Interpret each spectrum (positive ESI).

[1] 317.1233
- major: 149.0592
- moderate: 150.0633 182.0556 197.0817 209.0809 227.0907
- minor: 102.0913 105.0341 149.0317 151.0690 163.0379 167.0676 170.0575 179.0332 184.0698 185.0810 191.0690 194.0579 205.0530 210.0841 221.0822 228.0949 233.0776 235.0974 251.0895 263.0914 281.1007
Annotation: Ion formula C14H21O8+; adduct and structure open. May be an in-source fragment. Estimated probability 0.98. Eluted at 2.0 min.
Assigned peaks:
- 105.0341 = C7H5O+
- 149.0592 = C9H9O2+
- 185.0810 = C9H13O4+
- 209.0809 = C11H13O4+
- 227.0907 = C11H15O5+ loss of C3H6O3
- 235.0974 = C13H15O4+ loss of CH6O4
- 263.0914 = C14H15O5+ loss of 3 H2O
- 281.1007 = C14H17O6+ loss of 2 H2O

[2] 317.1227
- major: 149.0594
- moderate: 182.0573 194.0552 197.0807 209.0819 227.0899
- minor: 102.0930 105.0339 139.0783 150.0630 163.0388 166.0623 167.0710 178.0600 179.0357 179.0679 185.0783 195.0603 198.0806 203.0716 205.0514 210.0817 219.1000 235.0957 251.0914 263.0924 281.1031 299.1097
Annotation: Ion formula C14H21O8+; adduct and structure open. May be an in-source fragment. Estimated probability 0.98. Eluted at 2.0 min.
Assigned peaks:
- 105.0339 = C7H5O+
- 149.0594 = C9H9O2+
- 163.0388 = C9H7O3+
- 167.0710 = C9H11O3+
- 182.0573 = C9H10O4+•
- 197.0807 = C10H13O4+
- 235.0957 = C13H15O4+ loss of CH6O4
- 251.0914 = C13H15O5+ loss of CH6O3
- 263.0924 = C14H15O5+ loss of 3 H2O
- 281.1031 = C14H17O6+ loss of 2 H2O

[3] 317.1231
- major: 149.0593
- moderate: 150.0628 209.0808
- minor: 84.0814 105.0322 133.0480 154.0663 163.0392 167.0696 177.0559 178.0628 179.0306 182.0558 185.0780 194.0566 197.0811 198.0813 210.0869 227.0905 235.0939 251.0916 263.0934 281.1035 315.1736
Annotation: Ion formula C14H21O8+; adduct and structure open. May be an in-source fragment. Estimated probability 0.98. Eluted at 2.1 min.
Assigned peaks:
- 149.0593 = C9H9O2+
- 167.0696 = C9H11O3+
- 194.0566 = C10H10O4+•
- 197.0811 = C10H13O4+
- 209.0808 = C11H13O4+
- 227.0905 = C11H15O5+ loss of C3H6O3
- 251.0916 = C13H15O5+ loss of CH6O3

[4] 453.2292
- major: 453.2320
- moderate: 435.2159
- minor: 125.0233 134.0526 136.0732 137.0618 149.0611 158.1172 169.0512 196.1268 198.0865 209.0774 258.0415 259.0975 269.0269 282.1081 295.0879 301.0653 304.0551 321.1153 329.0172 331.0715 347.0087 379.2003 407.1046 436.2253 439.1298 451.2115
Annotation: No annotation. Eluted at 2.3 min.

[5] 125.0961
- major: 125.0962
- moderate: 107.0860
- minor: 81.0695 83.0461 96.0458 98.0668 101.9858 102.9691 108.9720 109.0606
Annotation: Ion C8H13O+, likely [M+H]+ of C8H12O; structure open. Estimated probability 0.90. Eluted at 2.3 min.
Assigned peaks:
- 81.0695 = C6H9+ loss of C2H4O
- 107.0860 = C8H11+ loss of H2O
- 125.0962 = precursor
Ranked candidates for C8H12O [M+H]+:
- 2,3-Dimethyl-2-cyclohexen-1-one, CC1=C(C)C(=O)CCC1 (0.19)
- 3,5-dimethylcyclohexa-1,3-dien-1-ol, CC1=CC(C)CC(O)=C1 (0.03)
- something else (0.78)

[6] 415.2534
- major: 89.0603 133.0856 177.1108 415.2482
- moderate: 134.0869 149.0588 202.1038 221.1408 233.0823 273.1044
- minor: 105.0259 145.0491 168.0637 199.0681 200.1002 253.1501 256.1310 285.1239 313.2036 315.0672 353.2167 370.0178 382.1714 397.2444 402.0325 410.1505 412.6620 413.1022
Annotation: Unassigned. Eluted at 2.4 min.

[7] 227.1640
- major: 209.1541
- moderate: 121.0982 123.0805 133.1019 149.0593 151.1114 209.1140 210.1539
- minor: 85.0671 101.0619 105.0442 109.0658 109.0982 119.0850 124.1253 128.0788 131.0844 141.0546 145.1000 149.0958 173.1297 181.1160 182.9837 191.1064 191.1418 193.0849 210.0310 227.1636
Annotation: Ion formula C13H23O3+; adduct and structure open. Estimated probability 0.99. Eluted at 2.5 min.
Assigned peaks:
- 119.0850 = C9H11+
- 123.0805 = C8H11O+
- 133.1019 = C10H13+ loss of C3H10O3
- 141.0546 = C7H9O3+ loss of C6H14
- 149.0958 = C10H13O+ loss of C3H10O2
- 151.1114 = C10H15O+ loss of C3H8O2
- 209.1541 = C13H21O2+ loss of H2O
- 227.1636 = precursor

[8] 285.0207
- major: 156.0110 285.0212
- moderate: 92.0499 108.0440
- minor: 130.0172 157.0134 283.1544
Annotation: C10H9ClN4O2S, seen as [M+H]+. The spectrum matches Sulfachloropyridazine, Nc1ccc(S(=O)(=O)Nc2ccc(Cl)nn2)cc1 (MSI level 2). Alternative with the same formula: Sulfaclozine (Nc1ccc(S(=O)(=O)Nc2cncc(Cl)n2)cc1). (Benzenoids > Benzene and substituted derivatives). Eluted at 2.5 min.
Assigned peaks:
- 92.0499 = C6H6N+
- 108.0440 = C6H6NO+
- 130.0172 = C4H5ClN3+
- 156.0110 = C6H6NO2S+
- 285.0212 = precursor

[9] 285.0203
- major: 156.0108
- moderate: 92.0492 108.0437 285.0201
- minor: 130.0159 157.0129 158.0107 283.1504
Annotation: [M+H]+ of C10H9ClN4O2S: Sulfachloropyridazine, Nc1ccc(S(=O)(=O)Nc2ccc(Cl)nn2)cc1. Likely class: Benzene and substituted derivatives. Estimated probability 0.91. Eluted at 2.6 min.
Assigned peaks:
- 92.0492 = C6H6N+ (piece *c1ccc(N)cc1)
- 108.0437 = C6H6NO+
- 130.0159 = C4H5ClN3+ (piece *Nc1ccc(Cl)nn1)
- 156.0108 = C6H6NO2S+ (piece *S(=O)(=O)c1ccc(N)cc1)
- 285.0201 = precursor
Ranked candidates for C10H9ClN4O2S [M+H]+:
- Sulfachloropyridazine, Nc1ccc(S(=O)(=O)Nc2ccc(Cl)nn2)cc1 (0.91)
- Sulfaclozine, Nc1ccc(S(=O)(=O)Nc2cncc(Cl)n2)cc1 (0.04)
- something else (0.05)

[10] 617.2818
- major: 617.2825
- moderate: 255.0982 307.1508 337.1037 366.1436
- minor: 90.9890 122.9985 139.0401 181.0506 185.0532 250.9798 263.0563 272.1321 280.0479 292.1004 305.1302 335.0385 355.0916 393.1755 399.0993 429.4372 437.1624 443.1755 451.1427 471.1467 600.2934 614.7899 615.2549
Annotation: Unassigned. Eluted at 2.6 min.

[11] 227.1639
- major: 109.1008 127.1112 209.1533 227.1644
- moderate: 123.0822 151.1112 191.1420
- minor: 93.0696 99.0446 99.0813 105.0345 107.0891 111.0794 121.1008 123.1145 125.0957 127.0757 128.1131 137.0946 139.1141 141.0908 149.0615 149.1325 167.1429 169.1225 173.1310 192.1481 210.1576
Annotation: Ion formula C13H23O3+; adduct and structure open. Estimated probability 1.00. Eluted at 2.8 min.
Assigned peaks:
- 93.0696 = C7H9+
- 99.0446 = C5H7O2+
- 99.0813 = C6H11O+
- 109.1008 = C8H13+
- 121.1008 = C9H13+
- 127.0757 = C7H11O2+
- 127.1112 = C8H15O+
- 141.0908 = C8H13O2+ loss of C5H10O
- 149.1325 = C11H17+ loss of C2H6O3
- 151.1112 = C10H15O+ loss of C3H8O2
- 167.1429 = C11H19O+ loss of C2H4O2
- 169.1225 = C10H17O2+ loss of C3H6O
- 191.1420 = C13H19O+ loss of 2 H2O
- 209.1533 = C13H21O2+ loss of H2O
- 227.1644 = precursor

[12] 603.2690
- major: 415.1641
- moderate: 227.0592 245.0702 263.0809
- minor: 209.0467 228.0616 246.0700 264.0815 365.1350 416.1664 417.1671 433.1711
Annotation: No annotation. Eluted at 2.9 min.

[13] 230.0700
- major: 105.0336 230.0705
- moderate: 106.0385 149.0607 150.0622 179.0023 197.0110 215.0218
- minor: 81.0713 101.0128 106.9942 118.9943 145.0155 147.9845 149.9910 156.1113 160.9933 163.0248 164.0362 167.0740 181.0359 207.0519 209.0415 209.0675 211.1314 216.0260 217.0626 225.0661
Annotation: No annotation. Eluted at 3.1 min.

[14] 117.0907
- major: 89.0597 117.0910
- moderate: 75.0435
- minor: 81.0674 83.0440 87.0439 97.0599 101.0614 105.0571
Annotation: Ion C6H13O2+, likely [M+H]+ of C6H12O2; structure open. Likely class: Fatty Acyls. Estimated probability 0.99. Eluted at 3.3 min.
Assigned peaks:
- 75.0435 = C3H7O2+ loss of C3H6
- 87.0439 = C4H7O2+ loss of C2H6
- 89.0597 = C4H9O2+ loss of C2H4
- 117.0910 = precursor
Ranked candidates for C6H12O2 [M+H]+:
- hexanoate, CCCCCC(=O)O (0.37)
- 4-Methylvaleric acid, CC(C)CCC(=O)O (0.07)
- 2-Methylvaleric Acid, CCCC(C)C(=O)O (0.04)
- 2,2-dimethylbutyric acid, CCC(C)(C)C(=O)O (0.03)
- 2-ethylbutyric acid, CCC(CC)C(=O)O (0.03)
- something else (0.46)

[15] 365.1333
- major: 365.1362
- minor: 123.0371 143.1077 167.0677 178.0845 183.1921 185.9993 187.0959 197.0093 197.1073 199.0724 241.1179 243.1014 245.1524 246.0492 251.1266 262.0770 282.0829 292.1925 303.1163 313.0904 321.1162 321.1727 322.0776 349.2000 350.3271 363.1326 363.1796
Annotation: No annotation. Eluted at 3.3 min.

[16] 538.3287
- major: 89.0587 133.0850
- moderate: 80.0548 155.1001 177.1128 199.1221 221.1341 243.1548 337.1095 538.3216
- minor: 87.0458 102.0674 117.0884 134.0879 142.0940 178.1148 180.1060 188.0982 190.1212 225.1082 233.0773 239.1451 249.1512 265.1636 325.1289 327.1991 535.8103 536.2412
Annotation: Unassigned. Eluted at 3.4 min.

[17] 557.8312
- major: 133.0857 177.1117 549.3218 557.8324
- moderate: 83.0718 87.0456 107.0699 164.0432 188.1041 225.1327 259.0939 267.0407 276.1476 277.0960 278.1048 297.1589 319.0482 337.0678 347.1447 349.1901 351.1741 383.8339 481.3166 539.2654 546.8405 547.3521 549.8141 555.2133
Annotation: Unknown. Eluted at 3.4 min.

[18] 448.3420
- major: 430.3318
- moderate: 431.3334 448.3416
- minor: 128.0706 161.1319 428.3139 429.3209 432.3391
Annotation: Ion formula C27H46NO4+; adduct and structure open. Likely class: Steroids and steroid derivatives. Estimated probability 1.00. Eluted at 3.4 min.
Assigned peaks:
- 128.0706 = C6H10NO2+
- 430.3318 = C27H44NO3+ loss of H2O
- 448.3416 = precursor

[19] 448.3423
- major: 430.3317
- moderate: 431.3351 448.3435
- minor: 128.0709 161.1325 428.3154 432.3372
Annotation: Ion formula C27H46NO4+; adduct and structure open. Likely class: Steroids and steroid derivatives. Estimated probability 1.00. Eluted at 3.4 min.
Assigned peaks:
- 128.0709 = C6H10NO2+
- 430.3317 = C27H44NO3+ loss of H2O
- 448.3435 = precursor

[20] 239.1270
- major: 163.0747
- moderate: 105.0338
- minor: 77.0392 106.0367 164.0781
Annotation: Ion C13H19O4+, likely [M+H]+ of C13H18O4; structure open. Likely class: Benzene and substituted derivatives. Estimated probability 1.00. Eluted at 3.8 min.
Assigned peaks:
- 105.0338 = C7H5O+
- 163.0747 = C10H11O2+ loss of C3H8O2
Ranked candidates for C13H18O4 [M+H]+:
- 1-(2-hydroxypropoxy)propan-2-yl benzoate, CC(O)COCC(C)OC(=O)c1ccccc1 (0.30)
- 3-(3-hydroxypropoxy)propyl benzoate, O=C(OCCCOCCCO)c1ccccc1 (0.12)
- 2-(2-hydroxypropoxy)propyl benzoate, CC(O)COC(C)COC(=O)c1ccccc1 (0.06)
- 1-(1-hydroxypropan-2-yloxy)propan-2-yl benzoate, CC(CO)OCC(C)OC(=O)c1ccccc1 (0.06)
- 2-(1-hydroxypropan-2-yloxy)propyl benzoate, CC(CO)OC(C)COC(=O)c1ccccc1 (0.03)
- something else (0.43)

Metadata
Organism: Homo sapiens
Instrument: maXis
Material: feces
Dataset: Danone fermentation study
Accession: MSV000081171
